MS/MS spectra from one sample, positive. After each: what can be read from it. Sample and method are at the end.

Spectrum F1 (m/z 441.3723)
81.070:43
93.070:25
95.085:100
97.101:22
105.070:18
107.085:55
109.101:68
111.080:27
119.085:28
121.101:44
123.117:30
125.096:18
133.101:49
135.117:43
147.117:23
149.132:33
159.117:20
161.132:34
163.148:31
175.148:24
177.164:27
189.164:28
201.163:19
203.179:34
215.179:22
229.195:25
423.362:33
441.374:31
Ion formula C30H49O2+; adduct and structure open. Likely class: Prenol lipids. Estimated probability 0.99. Elutes at 5.0 min.
Annotated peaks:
81.070 = C6H9+
93.070 = C7H9+
95.085 = C7H11+
97.101 = C7H13+
105.070 = C8H9+
107.085 = C8H11+
109.101 = C8H13+
111.080 = C7H11O+
119.085 = C9H11+
121.101 = C9H13+
123.117 = C9H15+
125.096 = C8H13O+
133.101 = C10H13+
135.117 = C10H15+
147.117 = C11H15+
149.132 = C11H17+
159.117 = C12H15+
161.132 = C12H17+
163.148 = C12H19+
175.148 = C13H19+
177.164 = C13H21+
189.164 = C14H21+
201.163 = C15H21+
203.179 = C15H23+
215.179 = C16H23+
229.195 = C17H25+
423.362 = C30H47O+ loss of H2O
441.374 = precursor

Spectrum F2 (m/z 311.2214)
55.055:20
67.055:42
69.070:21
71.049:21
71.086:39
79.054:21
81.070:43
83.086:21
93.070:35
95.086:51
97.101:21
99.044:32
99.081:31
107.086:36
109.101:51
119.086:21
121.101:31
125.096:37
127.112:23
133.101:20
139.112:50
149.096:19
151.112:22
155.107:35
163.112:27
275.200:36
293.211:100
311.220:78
Unknown. Elutes at 5.2 min.

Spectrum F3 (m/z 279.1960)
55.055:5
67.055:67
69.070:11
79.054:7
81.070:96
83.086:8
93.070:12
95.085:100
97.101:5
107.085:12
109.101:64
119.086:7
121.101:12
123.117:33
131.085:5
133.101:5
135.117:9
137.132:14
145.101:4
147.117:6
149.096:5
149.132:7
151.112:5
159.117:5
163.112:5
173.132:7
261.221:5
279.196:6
Ion formula C17H27O3+; adduct and structure open. Estimated probability 0.98. Elutes at 5.1 min.
Annotated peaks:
55.055 = C4H7+
67.055 = C5H7+
69.070 = C5H9+
79.054 = C6H7+
81.070 = C6H9+
83.086 = C6H11+
93.070 = C7H9+
95.085 = C7H11+
97.101 = C7H13+
107.085 = C8H11+
109.101 = C8H13+
119.086 = C9H11+
121.101 = C9H13+
123.117 = C9H15+
131.085 = C10H11+
133.101 = C10H13+
135.117 = C10H15+
137.132 = C10H17+
145.101 = C11H13+
147.117 = C11H15+
149.096 = C10H13O+
149.132 = C11H17+
151.112 = C10H15O+
159.117 = C12H15+
163.112 = C11H15O+
173.132 = C13H17+
279.196 = precursor

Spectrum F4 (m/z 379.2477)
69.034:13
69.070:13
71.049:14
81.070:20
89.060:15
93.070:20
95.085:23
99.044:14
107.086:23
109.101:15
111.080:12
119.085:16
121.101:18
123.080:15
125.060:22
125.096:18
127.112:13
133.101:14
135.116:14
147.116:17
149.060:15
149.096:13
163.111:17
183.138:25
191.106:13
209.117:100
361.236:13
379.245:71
Unassigned. Elutes at 5.1 min.

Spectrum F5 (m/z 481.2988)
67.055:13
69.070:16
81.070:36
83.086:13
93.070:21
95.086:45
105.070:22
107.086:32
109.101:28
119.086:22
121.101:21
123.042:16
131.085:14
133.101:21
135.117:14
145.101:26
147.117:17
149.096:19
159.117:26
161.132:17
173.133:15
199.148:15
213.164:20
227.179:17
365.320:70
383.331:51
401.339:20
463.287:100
Ion C27H45O5S+, likely [M+H-2H2O]+ of C27H48O7S; structure open. Likely class: Steroids and steroid derivatives. Estimated probability 0.92. Elutes at 5.2 min.
Annotated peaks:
67.055 = C5H7+
69.070 = C5H9+
81.070 = C6H9+
83.086 = C6H11+
93.070 = C7H9+
95.086 = C7H11+
105.070 = C8H9+
107.086 = C8H11+
109.101 = C8H13+
119.086 = C9H11+
121.101 = C9H13+
131.085 = C10H11+
133.101 = C10H13+
135.117 = C10H15+
145.101 = C11H13+
147.117 = C11H15+
149.096 = C10H13O+
159.117 = C12H15+
161.132 = C12H17+
173.133 = C13H17+
199.148 = C15H19+
213.164 = C16H21+
227.179 = C17H23+
383.331 = C27H43O+ loss of H2O4S
463.287 = C27H43O4S+ loss of H2O
Candidates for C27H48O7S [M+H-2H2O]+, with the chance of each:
CC(CCCC(C)C1CCC2C3C(O)CC4CC(O)CCC4(C)C3CC(O)C12C)COS(=O)(=O)O (in silico): 10%
not listed: 90%

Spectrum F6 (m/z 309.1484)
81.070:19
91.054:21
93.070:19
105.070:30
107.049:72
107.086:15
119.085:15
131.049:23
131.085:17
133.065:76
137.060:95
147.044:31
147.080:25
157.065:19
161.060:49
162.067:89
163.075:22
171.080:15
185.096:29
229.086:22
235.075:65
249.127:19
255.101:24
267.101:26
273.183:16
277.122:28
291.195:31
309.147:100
Ion formula C20H21O3+; adduct and structure open. Estimated probability 0.98. Elutes at 5.2 min.
Annotated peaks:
81.070 = C6H9+
91.054 = C7H7+
93.070 = C7H9+
105.070 = C8H9+
107.049 = C7H7O+
107.086 = C8H11+
119.085 = C9H11+
131.049 = C9H7O+
131.085 = C10H11+
133.065 = C9H9O+
137.060 = C8H9O2+
147.044 = C9H7O2+
147.080 = C10H11O+
157.065 = C11H9O+
161.060 = C10H9O2+
162.067 = C10H10O2+•
163.075 = C10H11O2+
171.080 = C12H11O+
185.096 = C13H13O+
229.086 = C14H13O3+ loss of C6H8
235.075 = C16H11O2+ loss of C4H10O
249.127 = C18H17O+ loss of C2H4O2
255.101 = C16H15O3+ loss of C4H6
267.101 = C17H15O3+ loss of C3H6
277.122 = C19H17O2+ loss of CH4O
309.147 = precursor

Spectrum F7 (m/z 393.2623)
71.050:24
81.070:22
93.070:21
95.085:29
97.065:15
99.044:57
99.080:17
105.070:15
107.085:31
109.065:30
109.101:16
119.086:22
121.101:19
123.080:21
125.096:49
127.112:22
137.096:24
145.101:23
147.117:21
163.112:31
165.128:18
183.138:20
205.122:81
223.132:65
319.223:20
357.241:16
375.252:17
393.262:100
Ion formula C23H37O5+; adduct and structure open. Estimated probability 0.98. Elutes at 5.2 min.
Annotated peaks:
71.050 = C4H7O+
81.070 = C6H9+
93.070 = C7H9+
95.085 = C7H11+
97.065 = C6H9O+
99.044 = C5H7O2+
99.080 = C6H11O+
105.070 = C8H9+
107.085 = C8H11+
109.065 = C7H9O+
109.101 = C8H13+
119.086 = C9H11+
121.101 = C9H13+
123.080 = C8H11O+
125.096 = C8H13O+
127.112 = C8H15O+
137.096 = C9H13O+
145.101 = C11H13+
147.117 = C11H15+
163.112 = C11H15O+
165.128 = C11H17O+
183.138 = C11H19O2+
205.122 = C13H17O2+
223.132 = C13H19O3+
375.252 = C23H35O4+ loss of H2O
393.262 = precursor

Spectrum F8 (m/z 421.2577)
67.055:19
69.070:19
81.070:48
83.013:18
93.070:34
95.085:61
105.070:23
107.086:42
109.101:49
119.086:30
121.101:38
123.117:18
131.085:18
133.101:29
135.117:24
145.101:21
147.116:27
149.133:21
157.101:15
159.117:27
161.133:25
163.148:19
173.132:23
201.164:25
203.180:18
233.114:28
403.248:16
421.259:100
Formula only (level 4): ion C24H37O6+; adduct uncertain. Elutes at 5.3 min.
Annotated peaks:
67.055 = C5H7+
69.070 = C5H9+
81.070 = C6H9+
83.013 = C4H3O2+
93.070 = C7H9+
95.085 = C7H11+
105.070 = C8H9+
107.086 = C8H11+
109.101 = C8H13+
119.086 = C9H11+
121.101 = C9H13+
123.117 = C9H15+
131.085 = C10H11+
133.101 = C10H13+
135.117 = C10H15+
145.101 = C11H13+
147.116 = C11H15+
149.133 = C11H17+
157.101 = C12H13+
159.117 = C12H15+
161.133 = C12H17+
163.148 = C12H19+
173.132 = C13H17+
201.164 = C15H21+
203.180 = C15H23+
403.248 = C24H35O5+ loss of H2O
421.259 = precursor

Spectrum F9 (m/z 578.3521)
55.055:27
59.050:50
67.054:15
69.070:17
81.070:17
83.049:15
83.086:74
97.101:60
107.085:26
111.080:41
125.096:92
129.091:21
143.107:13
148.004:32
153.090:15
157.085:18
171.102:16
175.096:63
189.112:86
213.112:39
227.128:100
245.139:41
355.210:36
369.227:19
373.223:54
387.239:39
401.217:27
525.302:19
Ion formula C28H52NO11+; adduct and structure open. Likely class: Glycerolipids. Estimated probability 0.99. Elutes at 5.3 min.
Annotated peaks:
55.055 = C4H7+
59.050 = C3H7O+
67.054 = C5H7+
69.070 = C5H9+
81.070 = C6H9+
83.049 = C5H7O+
83.086 = C6H11+
97.101 = C7H13+
107.085 = C8H11+
111.080 = C7H11O+
125.096 = C8H13O+
129.091 = C7H13O2+
143.107 = C8H15O2+
153.090 = C9H13O2+
157.085 = C8H13O3+
171.102 = C9H15O3+
175.096 = C8H15O4+
189.112 = C9H17O4+
213.112 = C11H17O4+
227.128 = C12H19O4+
245.139 = C12H21O5+
369.227 = C20H33O6+
373.223 = C19H33O7+
401.217 = C20H33O8+

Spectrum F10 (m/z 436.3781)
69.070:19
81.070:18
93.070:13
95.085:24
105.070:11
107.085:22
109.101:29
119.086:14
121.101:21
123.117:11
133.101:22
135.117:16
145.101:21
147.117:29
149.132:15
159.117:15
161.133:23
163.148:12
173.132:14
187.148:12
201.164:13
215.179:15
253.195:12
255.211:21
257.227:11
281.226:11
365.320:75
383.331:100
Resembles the [M+NH4]+ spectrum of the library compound (CCC1C(O)C2C(CC(O)C3(C)C(C(C)CC(C)C(=O)O)CCC23)C2(C)CCC(O)CC12, m/z 468.3684); the precursor differs by -O2. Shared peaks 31, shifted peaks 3. So [M+NH4]+ of C27H46O3. Probably two oxygens fewer; the site is not known. The link is tentative. Elutes at 5.2 min.
Annotated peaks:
69.070 = C5H9+
81.070 = C6H9+
93.070 = C7H9+
95.085 = C7H11+
105.070 = C8H9+
107.085 = C8H11+
109.101 = C8H13+
119.086 = C9H11+
121.101 = C9H13+
123.117 = C9H15+
133.101 = C10H13+
135.117 = C10H15+
145.101 = C11H13+
147.117 = C11H15+
149.132 = C11H17+
159.117 = C12H15+
161.133 = C12H17+
163.148 = C12H19+
173.132 = C13H17+
187.148 = C14H19+
201.164 = C15H21+
365.320 = C27H41+ loss of H9NO3
383.331 = C27H43O+ loss of 2 H2O + NH3

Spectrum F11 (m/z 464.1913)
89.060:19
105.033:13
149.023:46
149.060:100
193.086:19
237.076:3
Ion C23H30NO9+, likely [M+NH4]+ of C23H26O9; structure open. Likely class: Benzene and substituted derivatives. Estimated probability 0.99. Elutes at 4.9 min.
Annotated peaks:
89.060 = C4H9O2+
105.033 = C7H5O+
149.023 = C8H5O3+
149.060 = C9H9O2+
193.086 = C11H13O3+
Candidates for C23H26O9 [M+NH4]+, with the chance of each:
O=C(OCCOCCOC(=O)c1ccccc1C(=O)OCCOCCO)c1ccccc1 (in silico): 23%
not listed: 77%

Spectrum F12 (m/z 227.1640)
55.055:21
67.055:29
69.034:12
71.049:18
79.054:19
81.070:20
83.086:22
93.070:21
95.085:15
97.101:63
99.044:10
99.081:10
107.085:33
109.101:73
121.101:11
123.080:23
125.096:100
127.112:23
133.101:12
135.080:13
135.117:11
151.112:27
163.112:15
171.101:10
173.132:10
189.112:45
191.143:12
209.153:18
Ion formula C13H23O3+; adduct and structure open. Estimated probability 1.00. Elutes at 5.3 min.
Annotated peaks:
55.055 = C4H7+
67.055 = C5H7+
69.034 = C4H5O+
71.049 = C4H7O+
79.054 = C6H7+
81.070 = C6H9+
83.086 = C6H11+
93.070 = C7H9+
95.085 = C7H11+
97.101 = C7H13+
99.044 = C5H7O2+
99.081 = C6H11O+
107.085 = C8H11+
109.101 = C8H13+
121.101 = C9H13+
123.080 = C8H11O+
125.096 = C8H13O+
127.112 = C8H15O+
133.101 = C10H13+ loss of C3H10O3
135.117 = C10H15+ loss of C3H8O3
151.112 = C10H15O+ loss of C3H8O2
163.112 = C11H15O+ loss of C2H8O2
171.101 = C9H15O3+ loss of C4H8
173.132 = C13H17+ loss of 3 H2O
191.143 = C13H19O+ loss of 2 H2O
209.153 = C13H21O2+ loss of H2O

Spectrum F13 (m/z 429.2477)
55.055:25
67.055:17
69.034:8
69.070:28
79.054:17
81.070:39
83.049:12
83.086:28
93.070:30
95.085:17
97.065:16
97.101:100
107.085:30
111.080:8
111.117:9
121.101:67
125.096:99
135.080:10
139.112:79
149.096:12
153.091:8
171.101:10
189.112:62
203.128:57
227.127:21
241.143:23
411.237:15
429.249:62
Ion formula C22H37O8+; adduct and structure open. Estimated probability 0.98. Elutes at 4.9 min.
Annotated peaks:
55.055 = C4H7+
67.055 = C5H7+
69.034 = C4H5O+
69.070 = C5H9+
79.054 = C6H7+
81.070 = C6H9+
83.049 = C5H7O+
83.086 = C6H11+
93.070 = C7H9+
95.085 = C7H11+
97.065 = C6H9O+
97.101 = C7H13+
107.085 = C8H11+
111.080 = C7H11O+
111.117 = C8H15+
121.101 = C9H13+
125.096 = C8H13O+
135.080 = C9H11O+
139.112 = C9H15O+
149.096 = C10H13O+
153.091 = C9H13O2+
171.101 = C9H15O3+
189.112 = C9H17O4+
203.128 = C10H19O4+
227.127 = C12H19O4+
241.143 = C13H21O4+
411.237 = C22H35O7+ loss of H2O
429.249 = precursor

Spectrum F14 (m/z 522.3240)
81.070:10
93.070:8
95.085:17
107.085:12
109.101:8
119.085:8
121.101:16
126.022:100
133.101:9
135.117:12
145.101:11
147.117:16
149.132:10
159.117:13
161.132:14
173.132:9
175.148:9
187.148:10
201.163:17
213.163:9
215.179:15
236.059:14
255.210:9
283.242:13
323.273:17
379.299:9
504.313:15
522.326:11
Level 3: related to the [M+H-H2O]+ ion of (((7b)-7-hydroxy-24-oxocholan-24-yl)amino)ethanesulfonic acid, CC(CCC(=O)NCCS(=O)(=O)O)C1CCC2C3C(O)CC4CCCCC4(C)C3CCC12C, with +C3H4O (+56.0262 Da). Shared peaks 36, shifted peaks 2. Ion formula C29H48NO5S+. The formula is firmer than the structure. Elutes at 5.1 min.
Annotated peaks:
81.070 = C6H9+
93.070 = C7H9+
95.085 = C7H11+
107.085 = C8H11+
109.101 = C8H13+
119.085 = C9H11+
121.101 = C9H13+
126.022 = C2H8NO3S+
133.101 = C10H13+
135.117 = C10H15+
145.101 = C11H13+
147.117 = C11H15+
149.132 = C11H17+
159.117 = C12H15+
161.132 = C12H17+
173.132 = C13H17+
175.148 = C13H19+
187.148 = C14H19+
201.163 = C15H21+
213.163 = C16H21+
215.179 = C16H23+
323.273 = C24H35+
379.299 = C27H39O+
522.326 = precursor

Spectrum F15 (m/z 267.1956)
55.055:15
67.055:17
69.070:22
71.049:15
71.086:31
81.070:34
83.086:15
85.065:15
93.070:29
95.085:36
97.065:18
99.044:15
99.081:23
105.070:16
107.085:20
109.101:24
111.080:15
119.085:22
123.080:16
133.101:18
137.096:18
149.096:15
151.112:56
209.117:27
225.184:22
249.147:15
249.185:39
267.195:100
Level 3: related to FA 18:3;O, with -C2H4 (-28.0313 Da). (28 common, 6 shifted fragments) That gives C16H26O3 ([M+H]+). Most simply C2H4 fewer (chain two carbons shorter), position undetermined. Treat the relationship as a lead only. Elutes at 5.4 min.
Annotated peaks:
55.055 = C4H7+
67.055 = C5H7+
69.070 = C5H9+
71.049 = C4H7O+
71.086 = C5H11+
81.070 = C6H9+
83.086 = C6H11+
85.065 = C5H9O+
93.070 = C7H9+
95.085 = C7H11+
97.065 = C6H9O+
99.081 = C6H11O+
105.070 = C8H9+
107.085 = C8H11+
109.101 = C8H13+
119.085 = C9H11+
123.080 = C8H11O+
133.101 = C10H13+
137.096 = C9H13O+
151.112 = C10H15O+
249.185 = C16H25O2+ loss of H2O
267.195 = precursor

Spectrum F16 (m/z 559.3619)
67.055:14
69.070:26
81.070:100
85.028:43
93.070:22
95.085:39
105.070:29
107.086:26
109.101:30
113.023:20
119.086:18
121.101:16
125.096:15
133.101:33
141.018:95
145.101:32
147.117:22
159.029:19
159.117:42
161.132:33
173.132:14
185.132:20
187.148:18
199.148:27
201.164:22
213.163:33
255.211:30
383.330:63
Ion formula C33H51O7+; adduct and structure open. Likely class: Steroids and steroid derivatives. Estimated probability 0.98. Elutes at 5.3 min.
Annotated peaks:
67.055 = C5H7+
69.070 = C5H9+
81.070 = C6H9+
85.028 = C4H5O2+
93.070 = C7H9+
95.085 = C7H11+
105.070 = C8H9+
107.086 = C8H11+
109.101 = C8H13+
113.023 = C5H5O3+
119.086 = C9H11+
121.101 = C9H13+
125.096 = C8H13O+
133.101 = C10H13+
141.018 = C6H5O4+
145.101 = C11H13+
147.117 = C11H15+
159.029 = C6H7O5+
159.117 = C12H15+
161.132 = C12H17+
173.132 = C13H17+
185.132 = C14H17+
187.148 = C14H19+
199.148 = C15H19+
201.164 = C15H21+
213.163 = C16H21+
255.211 = C19H27+
383.330 = C27H43O+

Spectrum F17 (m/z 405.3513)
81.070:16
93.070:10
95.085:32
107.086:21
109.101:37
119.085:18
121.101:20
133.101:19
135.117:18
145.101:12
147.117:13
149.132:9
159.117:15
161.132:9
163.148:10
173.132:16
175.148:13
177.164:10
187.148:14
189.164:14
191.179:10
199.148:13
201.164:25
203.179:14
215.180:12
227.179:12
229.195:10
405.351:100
Ion formula C30H45+; adduct and structure open. Estimated probability 0.98. Elutes at 5.0 min.
Annotated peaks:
81.070 = C6H9+
93.070 = C7H9+
95.085 = C7H11+
107.086 = C8H11+
109.101 = C8H13+
119.085 = C9H11+
121.101 = C9H13+
133.101 = C10H13+
135.117 = C10H15+
145.101 = C11H13+
147.117 = C11H15+
149.132 = C11H17+
159.117 = C12H15+
161.132 = C12H17+
163.148 = C12H19+
173.132 = C13H17+
175.148 = C13H19+
177.164 = C13H21+
187.148 = C14H19+
189.164 = C14H21+
191.179 = C14H23+
199.148 = C15H19+
201.164 = C15H21+
203.179 = C15H23+
215.180 = C16H23+
227.179 = C17H23+
229.195 = C17H25+
405.351 = precursor

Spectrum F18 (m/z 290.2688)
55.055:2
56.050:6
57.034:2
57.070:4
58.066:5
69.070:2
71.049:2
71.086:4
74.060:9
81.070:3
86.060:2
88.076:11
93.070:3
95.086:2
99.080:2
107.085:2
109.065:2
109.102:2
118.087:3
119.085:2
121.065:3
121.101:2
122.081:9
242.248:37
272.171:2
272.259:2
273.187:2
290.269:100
Ion formula C16H36NO3+; adduct and structure open. Likely class: Organonitrogen compounds. Estimated probability 0.99. Elutes at 5.2 min.
Annotated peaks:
55.055 = C4H7+
56.050 = C3H6N+
57.034 = C3H5O+
57.070 = C4H9+
58.066 = C3H8N+
69.070 = C5H9+
71.049 = C4H7O+
71.086 = C5H11+
74.060 = C3H8NO+
81.070 = C6H9+
86.060 = C4H8NO+
88.076 = C4H10NO+
93.070 = C7H9+
95.086 = C7H11+
99.080 = C6H11O+
107.085 = C8H11+
109.065 = C7H9O+
109.102 = C8H13+
118.087 = C5H12NO2+
119.085 = C9H11+
121.101 = C9H13+
122.081 = C4H12NO3+
242.248 = C15H32NO+ loss of CH4O2
272.259 = C16H34NO2+ loss of H2O
290.269 = precursor

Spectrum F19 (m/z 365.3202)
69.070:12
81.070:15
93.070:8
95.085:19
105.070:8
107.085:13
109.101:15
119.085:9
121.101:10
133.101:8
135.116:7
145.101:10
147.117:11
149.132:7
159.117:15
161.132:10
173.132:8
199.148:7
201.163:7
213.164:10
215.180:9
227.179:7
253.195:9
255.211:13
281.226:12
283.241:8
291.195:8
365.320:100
Ion formula C27H41+; adduct and structure open. Likely class: Steroids and steroid derivatives. Estimated probability 0.99. Elutes at 5.2 min.
Annotated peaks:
69.070 = C5H9+
81.070 = C6H9+
93.070 = C7H9+
95.085 = C7H11+
105.070 = C8H9+
107.085 = C8H11+
109.101 = C8H13+
119.085 = C9H11+
121.101 = C9H13+
133.101 = C10H13+
135.116 = C10H15+
145.101 = C11H13+
147.117 = C11H15+
149.132 = C11H17+
159.117 = C12H15+
161.132 = C12H17+
173.132 = C13H17+
199.148 = C15H19+
201.163 = C15H21+
213.164 = C16H21+
215.180 = C16H23+
227.179 = C17H23+
253.195 = C19H25+
255.211 = C19H27+
281.226 = C21H29+ loss of C6H12
283.241 = C21H31+ loss of C6H10
365.320 = precursor

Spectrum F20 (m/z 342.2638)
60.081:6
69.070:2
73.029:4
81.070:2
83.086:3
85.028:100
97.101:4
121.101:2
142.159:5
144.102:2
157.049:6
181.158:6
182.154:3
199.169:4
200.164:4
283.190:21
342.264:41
Fragments are those of a acylcarnitine. Mass fits CAR 12:1, C19H35NO4, as [M+H]+. Elutes at 5.1 min.
Annotated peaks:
60.081 = C3H10N+
85.028 = C4H5O2+
97.101 = C7H13+
142.159 = C9H20N+
157.049 = C7H9O4+
181.158 = C12H21O+
199.169 = C12H23O2+
283.190 = C16H27O4+ loss of C3H9N
342.264 = precursor

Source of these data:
Source given for the study: environmental samples
MS platform: Q Exactive
Run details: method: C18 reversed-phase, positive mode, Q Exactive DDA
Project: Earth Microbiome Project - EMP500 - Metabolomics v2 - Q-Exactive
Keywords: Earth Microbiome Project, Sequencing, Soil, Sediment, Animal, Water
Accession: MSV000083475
